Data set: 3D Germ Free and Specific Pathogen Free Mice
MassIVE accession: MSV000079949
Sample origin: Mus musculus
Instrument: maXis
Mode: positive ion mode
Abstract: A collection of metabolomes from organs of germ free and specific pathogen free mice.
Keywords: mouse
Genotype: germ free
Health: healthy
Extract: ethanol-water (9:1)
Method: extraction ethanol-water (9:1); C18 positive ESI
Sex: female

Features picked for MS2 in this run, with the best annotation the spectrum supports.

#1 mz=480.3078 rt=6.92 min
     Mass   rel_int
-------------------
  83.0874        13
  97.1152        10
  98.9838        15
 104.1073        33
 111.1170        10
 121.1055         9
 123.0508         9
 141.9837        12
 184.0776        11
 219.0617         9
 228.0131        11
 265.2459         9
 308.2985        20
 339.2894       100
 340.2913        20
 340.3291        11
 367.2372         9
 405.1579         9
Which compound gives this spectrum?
Composition C23H47NO7P+; not identified further. Class: Glycerophospholipids.
Peaks:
- m/z 98.9838 H4O4P+
- m/z 104.1073 C5H14NO+
- m/z 111.1170 C8H15+
- m/z 219.0617 C5H16O7P+
- m/z 339.2894 C21H39O3+ (loss of C2H8NO4P)

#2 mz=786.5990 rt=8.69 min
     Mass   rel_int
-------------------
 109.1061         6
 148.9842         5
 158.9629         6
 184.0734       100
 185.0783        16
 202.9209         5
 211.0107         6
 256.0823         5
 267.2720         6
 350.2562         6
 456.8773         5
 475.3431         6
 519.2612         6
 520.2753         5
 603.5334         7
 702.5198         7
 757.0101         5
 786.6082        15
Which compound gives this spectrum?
Composition C44H85NO8P+; not identified further. Class: Glycerophospholipids.
Peaks:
- m/z 184.0734 C5H15NO4P+
- m/z 603.5334 C39H71O4+ (loss of C5H14NO4P)
- m/z 702.5198 C42H73NO5P+ (loss of C2H12O3)
- m/z 786.6082 precursor

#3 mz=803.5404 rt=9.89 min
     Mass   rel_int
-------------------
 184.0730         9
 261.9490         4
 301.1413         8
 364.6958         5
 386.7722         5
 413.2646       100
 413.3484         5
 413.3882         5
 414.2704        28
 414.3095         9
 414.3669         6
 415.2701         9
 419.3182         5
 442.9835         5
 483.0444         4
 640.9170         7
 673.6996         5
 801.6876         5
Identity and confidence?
Composition C48H76NaO8+; not identified further.
Peaks:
- m/z 301.1413 C16H22NaO4+
- m/z 413.2646 C24H38NaO4+
- m/z 415.2701 C22H39O7+
- m/z 419.3182 C26H43O4+

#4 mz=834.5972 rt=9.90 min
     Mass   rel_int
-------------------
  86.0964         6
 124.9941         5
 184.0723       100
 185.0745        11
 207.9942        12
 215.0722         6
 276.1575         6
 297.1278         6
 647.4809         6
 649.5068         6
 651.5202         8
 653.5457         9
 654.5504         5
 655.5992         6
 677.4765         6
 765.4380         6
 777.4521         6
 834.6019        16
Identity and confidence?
phosphatidylcholine; PC 40:6; C48H84NO8P; [M+H]+.
Peaks:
- m/z 86.0964 C5H12N+
- m/z 184.0723 C5H15NO4P+
- m/z 297.1278 C22H17O+
- m/z 647.4809 C39H68O5P+ (loss of C9H17NO3)
- m/z 655.5992 C44H79O3+ (loss of C4H6NO5P)
- m/z 834.6019 precursor

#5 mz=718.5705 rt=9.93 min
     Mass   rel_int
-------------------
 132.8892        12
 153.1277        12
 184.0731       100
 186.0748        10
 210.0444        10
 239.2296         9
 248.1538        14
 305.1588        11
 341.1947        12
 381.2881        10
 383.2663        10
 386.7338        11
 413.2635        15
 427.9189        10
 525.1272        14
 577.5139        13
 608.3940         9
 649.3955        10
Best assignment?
[M+H]+ of PC O-32:1, C40H80NO7P (rule-based lipid annotation).
Peaks:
- m/z 153.1277 C10H17O+
- m/z 184.0731 C5H15NO4P+
- m/z 381.2881 C22H39NO4+•
